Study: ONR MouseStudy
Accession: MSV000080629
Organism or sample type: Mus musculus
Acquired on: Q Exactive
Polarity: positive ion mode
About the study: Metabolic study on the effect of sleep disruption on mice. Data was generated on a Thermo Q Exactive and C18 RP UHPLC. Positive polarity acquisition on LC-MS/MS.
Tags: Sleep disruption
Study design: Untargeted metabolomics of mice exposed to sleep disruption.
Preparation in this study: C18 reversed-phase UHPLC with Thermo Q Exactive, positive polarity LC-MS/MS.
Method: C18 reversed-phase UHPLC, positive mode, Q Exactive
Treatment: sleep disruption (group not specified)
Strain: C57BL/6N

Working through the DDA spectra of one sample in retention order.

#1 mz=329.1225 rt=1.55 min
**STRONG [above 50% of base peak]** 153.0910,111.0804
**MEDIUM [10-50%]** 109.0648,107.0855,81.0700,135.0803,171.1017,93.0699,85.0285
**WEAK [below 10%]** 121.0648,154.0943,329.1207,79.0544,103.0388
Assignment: Best ion formula, uncertain: C15H21O8+.
Peaks:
79.0544 C6H7+
81.0700 C6H9+
85.0285 C4H5O2+
93.0699 C7H9+
103.0388 C4H7O3+
107.0855 C8H11+
109.0648 C7H9O+
111.0804 C7H11O+
135.0803 C9H11O+
153.0910 C9H13O2+
171.1017 C9H15O3+
329.1207 C15H21O8+ (precursor)

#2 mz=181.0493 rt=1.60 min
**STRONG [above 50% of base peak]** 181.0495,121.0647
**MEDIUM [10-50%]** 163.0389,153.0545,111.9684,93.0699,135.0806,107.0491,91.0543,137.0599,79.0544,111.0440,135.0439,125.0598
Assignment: Ion formula C9H9O4+; adduct and structure open.
Peaks:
79.0544 C6H7+
91.0543 C7H7+ (C2H2O4 lost)
93.0699 C7H9+ (C2O4 lost)
107.0491 C7H7O+ (C2H2O3 lost)
111.0440 C6H7O2+ (C3H2O2 lost)
125.0598 C7H9O2+ (C2O2 lost)
135.0439 C8H7O2+ (CH2O2 lost)
153.0545 C8H9O3+ (CO lost)
163.0389 C9H7O3+ (H2O lost)
181.0495 C9H9O4+ (precursor)

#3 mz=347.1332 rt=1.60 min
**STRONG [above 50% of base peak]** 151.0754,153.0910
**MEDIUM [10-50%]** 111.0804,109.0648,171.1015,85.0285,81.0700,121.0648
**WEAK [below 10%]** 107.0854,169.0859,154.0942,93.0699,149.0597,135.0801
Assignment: Best ion formula, uncertain: C15H23O9+.
Peaks:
81.0700 C6H9+
85.0285 C4H5O2+
93.0699 C7H9+
107.0854 C8H11+
109.0648 C7H9O+
111.0804 C7H11O+
135.0801 C9H11O+
149.0597 C9H9O2+
151.0754 C9H11O2+
153.0910 C9H13O2+
169.0859 C9H13O3+
171.1015 C9H15O3+

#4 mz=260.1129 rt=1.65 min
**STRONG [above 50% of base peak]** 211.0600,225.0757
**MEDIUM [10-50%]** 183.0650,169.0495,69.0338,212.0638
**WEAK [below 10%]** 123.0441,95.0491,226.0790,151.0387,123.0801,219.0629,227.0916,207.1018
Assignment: Likely formula C11H14O6 ([M+NH4]+, ion C11H18NO6+).
Chance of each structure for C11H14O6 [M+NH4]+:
Elenolic acid, COC(=O)C1=COC(C)C(C=O)C1CC(=O)O: 0.13
something else: 0.87
Peaks:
69.0338 C4H5O+
95.0491 C6H7O+
123.0441 C7H7O2+
123.0801 C8H11O+
151.0387 C8H7O3+
169.0495 C8H9O4+ (C3H9NO2 lost)
183.0650 C9H11O4+ (C2H7NO2 lost)
211.0600 C10H11O5+ (CH7NO lost)
225.0757 C11H13O5+ (H2O + NH3 lost)

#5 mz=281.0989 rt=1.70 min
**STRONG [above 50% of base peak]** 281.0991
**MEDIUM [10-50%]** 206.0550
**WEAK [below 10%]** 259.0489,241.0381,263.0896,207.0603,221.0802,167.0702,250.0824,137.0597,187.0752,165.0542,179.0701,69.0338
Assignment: Likely formula C12H18O6 ([M+Na]+, ion C12H18NaO6+).
Peaks:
69.0338 C4H5O+
165.0542 C9H9O3+
167.0702 C9H11O3+
179.0701 C10H11O3+
187.0752 C12H11O2+ (H7NaO4 lost)
206.0550 C9H11NaO4+•
221.0802 C12H13O4+ (H5NaO2 lost)
263.0896 C12H16NaO5+ (H2O lost)
281.0991 C12H18NaO6+ (precursor)

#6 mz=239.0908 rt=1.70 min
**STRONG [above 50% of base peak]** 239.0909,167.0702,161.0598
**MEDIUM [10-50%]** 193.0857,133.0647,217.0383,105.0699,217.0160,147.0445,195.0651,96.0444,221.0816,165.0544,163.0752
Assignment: Ion formula C12H15O5+; adduct and structure open.
Peaks:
105.0699 C8H9+
133.0647 C9H9O+
147.0445 C9H7O2+ (C3H8O3 lost)
161.0598 C10H9O2+ (C2H6O3 lost)
163.0752 C10H11O2+ (C2H4O3 lost)
165.0544 C9H9O3+ (C3H6O2 lost)
167.0702 C9H11O3+ (C3H4O2 lost)
193.0857 C11H13O3+ (CH2O2 lost)
195.0651 C10H11O4+ (C2H4O lost)
221.0816 C12H13O4+ (H2O lost)
239.0909 C12H15O5+ (precursor)

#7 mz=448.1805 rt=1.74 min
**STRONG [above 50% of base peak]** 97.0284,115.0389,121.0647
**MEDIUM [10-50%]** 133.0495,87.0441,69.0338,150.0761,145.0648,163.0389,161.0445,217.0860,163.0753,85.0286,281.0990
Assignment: Ion formula C19H30NO11+; adduct and structure open. Class: Phenols.
Peaks:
69.0338 C4H5O+
85.0286 C4H5O2+
87.0441 C4H7O2+
97.0284 C5H5O2+
115.0389 C5H7O3+
133.0495 C5H9O4+
145.0648 C10H9O+
150.0761 C5H12NO4+
161.0445 C6H9O5+
163.0389 C9H7O3+
163.0753 C10H11O2+
217.0860 C13H13O3+

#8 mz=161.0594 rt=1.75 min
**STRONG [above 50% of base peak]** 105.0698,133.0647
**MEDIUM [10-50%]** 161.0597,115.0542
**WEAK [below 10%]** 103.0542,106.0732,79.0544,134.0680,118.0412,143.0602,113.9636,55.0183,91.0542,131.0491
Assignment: Ion formula C10H9O2+; adduct and structure open.
Peaks:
55.0183 C3H3O+
79.0544 C6H7+ (C4H2O2 lost)
103.0542 C8H7+ (C2H2O2 lost)
105.0698 C8H9+ (C2O2 lost)
115.0542 C9H7+ (CH2O2 lost)
133.0647 C9H9O+ (CO lost)
161.0597 C10H9O2+ (precursor)

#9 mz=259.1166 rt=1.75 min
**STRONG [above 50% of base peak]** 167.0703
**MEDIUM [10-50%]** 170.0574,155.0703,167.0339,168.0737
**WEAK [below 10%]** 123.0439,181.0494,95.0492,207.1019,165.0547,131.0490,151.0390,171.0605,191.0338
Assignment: Likely formula C12H18O6 ([M+H]+, ion C12H19O6+).
Peaks:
95.0492 C6H7O+
123.0439 C7H7O2+
131.0490 C9H7O+
155.0703 C8H11O3+
165.0547 C9H9O3+ (C3H10O3 lost)
167.0703 C9H11O3+ (C3H8O3 lost)
170.0574 C8H10O4+•
181.0494 C9H9O4+ (C3H10O2 lost)

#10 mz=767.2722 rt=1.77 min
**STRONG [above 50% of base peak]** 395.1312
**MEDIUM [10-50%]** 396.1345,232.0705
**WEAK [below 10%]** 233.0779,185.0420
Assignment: Ion formula C34H48NaO18+; adduct and structure open.
Peaks:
185.0420 C6H10NaO5+
232.0705 C11H13NaO4+•
233.0779 C11H14NaO4+
395.1312 C17H24NaO9+

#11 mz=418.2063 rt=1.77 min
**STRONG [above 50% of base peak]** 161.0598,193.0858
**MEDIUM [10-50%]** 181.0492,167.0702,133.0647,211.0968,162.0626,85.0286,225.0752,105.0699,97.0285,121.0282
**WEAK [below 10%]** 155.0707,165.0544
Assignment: Likely formula C19H28O9 ([M+NH4]+, ion C19H32NO9+). Class: Organooxygen compounds.
Chance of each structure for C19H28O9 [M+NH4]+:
CCOCC=Cc1cc(OC)c(OC2OC(CO)C(O)C(O)C2O)c(OC)c1: 0.30
CCOC1C(O)C(CO)OC(Oc2c(OC)cc(C=CCO)cc2OC)C1O: 0.10
something else: 0.60
Peaks:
85.0286 C4H5O2+
97.0285 C5H5O2+
105.0699 C8H9+
121.0282 C7H5O2+
133.0647 C9H9O+
155.0707 C8H11O3+
161.0598 C10H9O2+
165.0544 C9H9O3+
167.0702 C9H11O3+
181.0492 C9H9O4+
193.0858 C11H13O3+
211.0968 C11H15O4+
225.0752 C11H13O5+

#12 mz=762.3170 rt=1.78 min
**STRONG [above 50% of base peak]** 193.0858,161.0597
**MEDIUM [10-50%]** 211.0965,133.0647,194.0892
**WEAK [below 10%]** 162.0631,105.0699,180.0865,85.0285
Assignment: Likely formula C34H48O18 ([M+NH4]+, ion C34H52NO18+).
Peaks:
105.0699 C8H9+
133.0647 C9H9O+
161.0597 C10H9O2+
180.0865 C6H14NO5+
193.0858 C11H13O3+
211.0965 C11H15O4+
